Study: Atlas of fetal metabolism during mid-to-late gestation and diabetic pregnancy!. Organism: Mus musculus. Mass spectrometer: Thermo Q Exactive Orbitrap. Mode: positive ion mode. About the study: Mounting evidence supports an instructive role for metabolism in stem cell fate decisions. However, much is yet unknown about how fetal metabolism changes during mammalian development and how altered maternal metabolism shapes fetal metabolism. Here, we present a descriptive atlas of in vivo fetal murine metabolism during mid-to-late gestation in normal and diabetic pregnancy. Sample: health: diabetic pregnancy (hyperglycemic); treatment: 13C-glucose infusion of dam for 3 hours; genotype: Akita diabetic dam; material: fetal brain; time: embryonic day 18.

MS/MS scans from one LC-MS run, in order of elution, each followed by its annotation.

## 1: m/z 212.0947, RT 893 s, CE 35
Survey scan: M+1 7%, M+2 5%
s >33% | 212.0950 [precursor]
w <8% | 168.0689 [C5H14NO3S+], 123.0112 [C3H7O3S+], 90.0919 [C4H12NO+], 72.0815 [C4H10N+], 58.0661 [C3H8N+]
Annotation: Composition C7H18NO4S+; not identified further. Class: Organic sulfonic acids and derivatives. Estimated probability 1.00.

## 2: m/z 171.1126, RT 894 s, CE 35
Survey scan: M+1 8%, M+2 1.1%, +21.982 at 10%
s >33% | 171.1127 [precursor]
m 8-33% | 125.1075 [C7H13N2+], 89.0715 [C3H9N2O+]
w <8% | 154.0862 [C8H12NO2+], 153.1022 [C8H13N2O+], 142.0862 [C7H12NO2+], 126.0912 [C7H12NO+], 114.0915 [C6H12NO+], 108.0809 [C7H10N+], 83.0861 [C6H11+], 72.0450 [C3H6NO+]
Annotation: Composition C8H15N2O2+; not identified further. Estimated probability 0.99.
Ranked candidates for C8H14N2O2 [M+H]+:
1,5-diazecane-2,6-dione, O=C1CCCCNC(=O)CCN1: 10%
not listed: 90%

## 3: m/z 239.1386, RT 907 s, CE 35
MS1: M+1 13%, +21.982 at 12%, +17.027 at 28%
s >33% | 239.1390 [precursor], 193.1336 [C11H17N2O+]
m 8-33% | 221.1277 [C12H17N2O2+], 212.1282 [C11H18NO3+], 176.1072 [C11H14NO+], 165.1384 [C10H17N2+]
w <8% | 194.1180 [C11H16NO2+], 166.1232 [C10H16NO+], 164.1077, 148.1129 [C10H14N+], 56.0504 [C3H6N+]
Annotation: Composition C12H19N2O3+; not identified further. Class: Carboxylic acids and derivatives. Estimated probability 0.98.
Ranked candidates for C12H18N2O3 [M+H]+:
O=C(O)C1C2CNCC(C2)C2CCCC(=O)N21: 4%
2-amino-6-(2-formyl-5-methylpyrrol-1-yl)hexanoic acid, Cc1ccc(C=O)n1CCCCC(N)C(=O)O (in silico): 4%
O=C(O)C1CC2(CN1)CC1(CCCC1)NC2=O: 3%
not listed: 89%

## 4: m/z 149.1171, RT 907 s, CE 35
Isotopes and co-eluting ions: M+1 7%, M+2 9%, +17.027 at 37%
s >33% | 73.0655 [C4H9O+]
m 8-33% | 59.0500 [C3H7O+]
w <8% | 121.0284
Annotation: Likely formula C7H16O3 ([M+H]+, ion C7H17O3+). Class: Organooxygen compounds. Estimated probability 0.98.
Ranked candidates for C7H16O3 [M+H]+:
1-(1-methoxypropan-2-yloxy)propan-2-ol, COCC(C)OCC(C)O: 21%
2-(2-methoxypropoxy)propan-1-ol, COC(C)COC(C)CO: 3%
not listed: 76%

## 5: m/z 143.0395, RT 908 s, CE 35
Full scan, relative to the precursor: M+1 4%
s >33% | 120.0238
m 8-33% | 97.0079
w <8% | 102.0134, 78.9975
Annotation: Unknown.

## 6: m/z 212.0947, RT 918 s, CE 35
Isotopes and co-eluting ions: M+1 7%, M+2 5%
s >33% | 212.0949 [precursor]
w <8% | 168.0688 [C5H14NO3S+], 123.0112 [C3H7O3S+], 90.0918 [C4H12NO+], 72.0814 [C4H10N+], 58.0660 [C3H8N+]
Annotation: Composition C7H18NO4S+; not identified further. Class: Organic sulfonic acids and derivatives. Estimated probability 1.00.

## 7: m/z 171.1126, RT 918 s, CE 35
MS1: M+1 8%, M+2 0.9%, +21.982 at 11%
s >33% | 171.1127 [precursor]
m 8-33% | 125.1075 [C7H13N2+], 89.0715 [C3H9N2O+]
w <8% | 154.0861 [C8H12NO2+], 153.1028 [C8H13N2O+], 142.0863 [C7H12NO2+], 126.0914 [C7H12NO+], 114.0916 [C6H12NO+], 108.0810 [C7H10N+], 83.0861 [C6H11+], 72.0451 [C3H6NO+]
Annotation: Composition C8H15N2O2+; not identified further. Estimated probability 0.99.
Ranked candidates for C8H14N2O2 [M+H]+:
1,5-diazecane-2,6-dione, O=C1CCCCNC(=O)CCN1: 10%
not listed: 90%

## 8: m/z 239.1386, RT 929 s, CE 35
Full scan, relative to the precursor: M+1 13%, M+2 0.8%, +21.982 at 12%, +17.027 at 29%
s >33% | 193.1336 [C11H17N2O+]
m 8-33% | 239.1391 [precursor], 221.1285 [C12H17N2O2+], 212.1281 [C11H18NO3+], 176.1072 [C11H14NO+], 165.1383 [C10H17N2+]
w <8% | 194.1183 [C11H16NO2+], 166.1232 [C10H16NO+], 164.1077 [C10H14NO+], 148.1124 [C10H14N+], 56.0504 [C3H6N+]
Annotation: Composition C12H19N2O3+; not identified further. Estimated probability 0.98.
Ranked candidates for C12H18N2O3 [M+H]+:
O=C(O)C1C2CNCC(C2)C2CCCC(=O)N21: 4%
2-amino-6-(2-formyl-5-methylpyrrol-1-yl)hexanoic acid, Cc1ccc(C=O)n1CCCCC(N)C(=O)O (in silico): 4%
O=C(O)C1CC2(CN1)CC1(CCCC1)NC2=O: 3%
not listed: 89%

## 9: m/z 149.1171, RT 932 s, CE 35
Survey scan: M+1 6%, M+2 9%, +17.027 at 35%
s >33% | 73.0655 [C4H9O+]
m 8-33% | 121.0284, 59.0500 [C3H7O+]
w <8% | 140.8423, 71.0498 [C4H7O+]
Annotation: Likely formula C7H16O3 ([M+H]+, ion C7H17O3+). Class: Organooxygen compounds. Estimated probability 0.98.
Ranked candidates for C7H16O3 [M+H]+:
1-(1-methoxypropan-2-yloxy)propan-2-ol, COCC(C)OCC(C)O: 21%
2-(2-methoxypropoxy)propan-1-ol, COC(C)COC(C)CO: 3%
not listed: 76%

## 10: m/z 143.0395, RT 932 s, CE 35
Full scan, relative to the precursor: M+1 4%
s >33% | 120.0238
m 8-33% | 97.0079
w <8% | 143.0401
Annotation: Not annotated.

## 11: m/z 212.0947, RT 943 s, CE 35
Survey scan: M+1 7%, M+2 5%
s >33% | 212.0949 [precursor]
w <8% | 168.0688 [C5H14NO3S+], 123.0112 [C3H7O3S+], 90.0918 [C4H12NO+], 72.0814 [C4H10N+], 58.0660 [C3H8N+]
Annotation: Composition C7H18NO4S+; not identified further. Class: Organic sulfonic acids and derivatives. Estimated probability 1.00.

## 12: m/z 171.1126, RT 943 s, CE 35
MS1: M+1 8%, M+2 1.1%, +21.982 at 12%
s >33% | 171.1127 [precursor], 125.1075 [C7H13N2+]
m 8-33% | 89.0714 [C3H9N2O+]
w <8% | 154.0862 [C8H12NO2+], 142.0861 [C7H12NO2+], 126.0915 [C7H12NO+], 114.0913 [C6H12NO+], 108.0812 [C7H10N+], 83.0860 [C6H11+], 72.0451 [C3H6NO+]
Annotation: Composition C8H15N2O2+; not identified further. Estimated probability 0.99.
Ranked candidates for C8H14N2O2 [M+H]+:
1,5-diazecane-2,6-dione, O=C1CCCCNC(=O)CCN1: 10%
not listed: 90%

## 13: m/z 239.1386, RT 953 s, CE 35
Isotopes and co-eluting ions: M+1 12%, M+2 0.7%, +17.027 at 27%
s >33% | 193.1336 [C11H17N2O+]
m 8-33% | 239.1391 [precursor], 221.1292 [C12H17N2O2+], 212.1283 [C11H18NO3+], 176.1071 [C11H14NO+], 165.1389 [C10H17N2+]
w <8% | 194.1188, 166.1230 [C10H16NO+], 164.1076 [C10H14NO+], 148.1129 [C10H14N+]
Annotation: Composition C12H19N2O3+; not identified further. Class: Carboxylic acids and derivatives. Estimated probability 0.98.
Ranked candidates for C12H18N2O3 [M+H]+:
O=C(O)C1C2CNCC(C2)C2CCCC(=O)N21: 4%
2-amino-6-(2-formyl-5-methylpyrrol-1-yl)hexanoic acid, Cc1ccc(C=O)n1CCCCC(N)C(=O)O (in silico): 4%
O=C(O)C1CC2(CN1)CC1(CCCC1)NC2=O: 3%
not listed: 89%

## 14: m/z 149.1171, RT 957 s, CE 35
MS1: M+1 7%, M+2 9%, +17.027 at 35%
s >33% | 73.0655 [C4H9O+]
m 8-33% | 59.0500 [C3H7O+]
w <8% | 140.9627, 121.0293, 97.0717
Annotation: Likely formula C7H16O3 ([M+H]+, ion C7H17O3+). Class: Organooxygen compounds. Estimated probability 0.98.
Ranked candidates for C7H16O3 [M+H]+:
1-(1-methoxypropan-2-yloxy)propan-2-ol, COCC(C)OCC(C)O: 21%
2-(2-methoxypropoxy)propan-1-ol, COC(C)COC(C)CO: 3%
not listed: 76%

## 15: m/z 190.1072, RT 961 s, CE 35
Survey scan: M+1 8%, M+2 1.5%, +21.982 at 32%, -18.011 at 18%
s >33% | 116.0708 [C5H10NO2+], 98.0605 [C5H8NO+]
m 8-33% | 190.1080 [precursor], 149.0241
w <8% | 95.8828
Annotation: Composition C8H16NO4+; not identified further. Estimated probability 1.00.

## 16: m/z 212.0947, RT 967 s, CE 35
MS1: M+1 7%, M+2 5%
s >33% | 212.0950 [precursor]
w <8% | 168.0689 [C5H14NO3S+], 123.0113 [C3H7O3S+], 90.0919 [C4H12NO+], 72.0815 [C4H10N+], 58.0661 [C3H8N+]
Annotation: Composition C7H18NO4S+; not identified further. Class: Organic sulfonic acids and derivatives. Estimated probability 1.00.

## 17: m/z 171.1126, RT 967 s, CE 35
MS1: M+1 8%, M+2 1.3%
s >33% | 171.1127 [precursor]
m 8-33% | 125.1075 [C7H13N2+], 89.0714 [C3H9N2O+], 72.0451 [C3H6NO+]
w <8% | 154.0866 [C8H12NO2+], 153.1024, 142.0859 [C7H12NO2+], 126.0912 [C7H12NO+], 114.0914 [C6H12NO+], 108.0807, 83.0860 [C6H11+]
Annotation: Composition C8H15N2O2+; not identified further. Estimated probability 0.99.
Ranked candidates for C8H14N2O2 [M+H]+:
1,5-diazecane-2,6-dione, O=C1CCCCNC(=O)CCN1: 10%
not listed: 90%

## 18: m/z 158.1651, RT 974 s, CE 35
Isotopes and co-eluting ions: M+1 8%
s >33% | 89.1079 [C4H13N2+], 84.0814 [C5H10N+], 72.0815 [C4H10N+], 70.0659 [C4H8N+]
m 8-33% | 158.1659 [precursor], 115.1241, 112.0760, 98.0971 [C6H12N+], 95.0863
Annotation: Likely formula C8H19N3 ([M+H]+, ion C8H20N3+). Estimated probability 0.95.
Ranked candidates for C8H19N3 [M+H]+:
NCC=CCNCCCCN (in silico): 15%
CNCCCNCC=CCN (in silico): 3%
not listed: 82%

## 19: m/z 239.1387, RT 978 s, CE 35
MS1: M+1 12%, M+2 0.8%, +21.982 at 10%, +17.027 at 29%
s >33% | 193.1337 [C11H17N2O+]
m 8-33% | 239.1389 [precursor], 221.1282 [C12H17N2O2+], 212.1281 [C11H18NO3+], 176.1067 [C11H14NO+], 165.1387 [C10H17N2+]
w <8% | 194.1186 [C11H16NO2+], 166.1234 [C10H16NO+], 164.1075 [C10H14NO+], 148.1129 [C10H14N+], 56.0504
Annotation: Composition C12H19N2O3+; not identified further. Class: Carboxylic acids and derivatives. Estimated probability 0.98.
Ranked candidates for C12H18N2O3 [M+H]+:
O=C(O)C1C2CNCC(C2)C2CCCC(=O)N21: 4%
2-amino-6-(2-formyl-5-methylpyrrol-1-yl)hexanoic acid, Cc1ccc(C=O)n1CCCCC(N)C(=O)O (in silico): 4%
O=C(O)C1CC2(CN1)CC1(CCCC1)NC2=O: 3%
not listed: 89%

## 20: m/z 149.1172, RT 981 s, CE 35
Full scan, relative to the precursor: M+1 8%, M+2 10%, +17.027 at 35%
s >33% | 73.0655 [C4H9O+]
m 8-33% | 59.0499 [C3H7O+]
w <8% | 121.0292, 109.8655, 97.9326, 54.9913, 51.0743
Annotation: Likely formula C7H16O3 ([M+H]+, ion C7H17O3+). Class: Organooxygen compounds. Estimated probability 0.98.
Ranked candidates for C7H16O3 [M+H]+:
1-(1-methoxypropan-2-yloxy)propan-2-ol, COCC(C)OCC(C)O: 21%
2-(2-methoxypropoxy)propan-1-ol, COC(C)COC(C)CO: 3%
not listed: 76%

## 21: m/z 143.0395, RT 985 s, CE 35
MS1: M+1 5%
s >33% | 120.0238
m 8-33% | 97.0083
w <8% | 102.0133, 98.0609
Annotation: Unknown.

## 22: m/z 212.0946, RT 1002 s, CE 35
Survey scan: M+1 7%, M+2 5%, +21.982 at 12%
s >33% | 212.0950 [precursor]
w <8% | 168.0689 [C5H14NO3S+], 141.0219 [C3H9O4S+], 123.0113 [C3H7O3S+], 90.0919 [C4H12NO+], 72.0815 [C4H10N+], 58.0660 [C3H8N+]
Annotation: Composition C7H18NO4S+; not identified further. Estimated probability 1.00.

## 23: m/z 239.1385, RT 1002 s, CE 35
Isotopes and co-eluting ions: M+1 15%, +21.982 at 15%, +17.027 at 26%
s >33% | 239.1389 [precursor], 193.1337 [C11H17N2O+]
m 8-33% | 221.1279 [C12H17N2O2+], 212.1279 [C11H18NO3+], 176.1073 [C11H14NO+], 165.1384 [C10H17N2+]
w <8% | 194.1187 [C11H16NO2+], 166.1230 [C10H16NO+], 164.1074 [C10H14NO+], 148.1117 [C10H14N+], 89.0610, 56.0504
Annotation: Composition C12H19N2O3+; not identified further. Class: Carboxylic acids and derivatives. Estimated probability 0.98.
Ranked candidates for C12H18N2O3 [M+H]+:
O=C(O)C1C2CNCC(C2)C2CCCC(=O)N21: 4%
2-amino-6-(2-formyl-5-methylpyrrol-1-yl)hexanoic acid, Cc1ccc(C=O)n1CCCCC(N)C(=O)O (in silico): 4%
O=C(O)C1CC2(CN1)CC1(CCCC1)NC2=O: 3%
not listed: 89%

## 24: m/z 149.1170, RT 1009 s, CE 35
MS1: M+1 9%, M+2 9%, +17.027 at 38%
s >33% | 73.0654 [C4H9O+]
m 8-33% | 59.0499 [C3H7O+]
w <8% | 135.8601, 87.8678, 77.0353
Annotation: Composition C7H17O3+; not identified further. Class: Organooxygen compounds. Estimated probability 0.98.

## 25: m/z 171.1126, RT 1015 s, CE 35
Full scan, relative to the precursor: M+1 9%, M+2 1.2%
s >33% | 171.1128 [precursor]
m 8-33% | 125.1075 [C7H13N2+], 89.0715 [C3H9N2O+], 72.0451 [C3H6NO+]
w <8% | 154.0862 [C8H12NO2+], 153.1023 [C8H13N2O+], 142.0870 [C7H12NO2+], 126.0919 [C7H12NO+], 114.0912 [C6H12NO+], 107.9599, 93.9510, 88.9278, 83.0860 [C6H11+]
Annotation: Composition C8H15N2O2+; not identified further. Estimated probability 0.99.
Ranked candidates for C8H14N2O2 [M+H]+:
1,5-diazecane-2,6-dione, O=C1CCCCNC(=O)CCN1: 10%
not listed: 90%
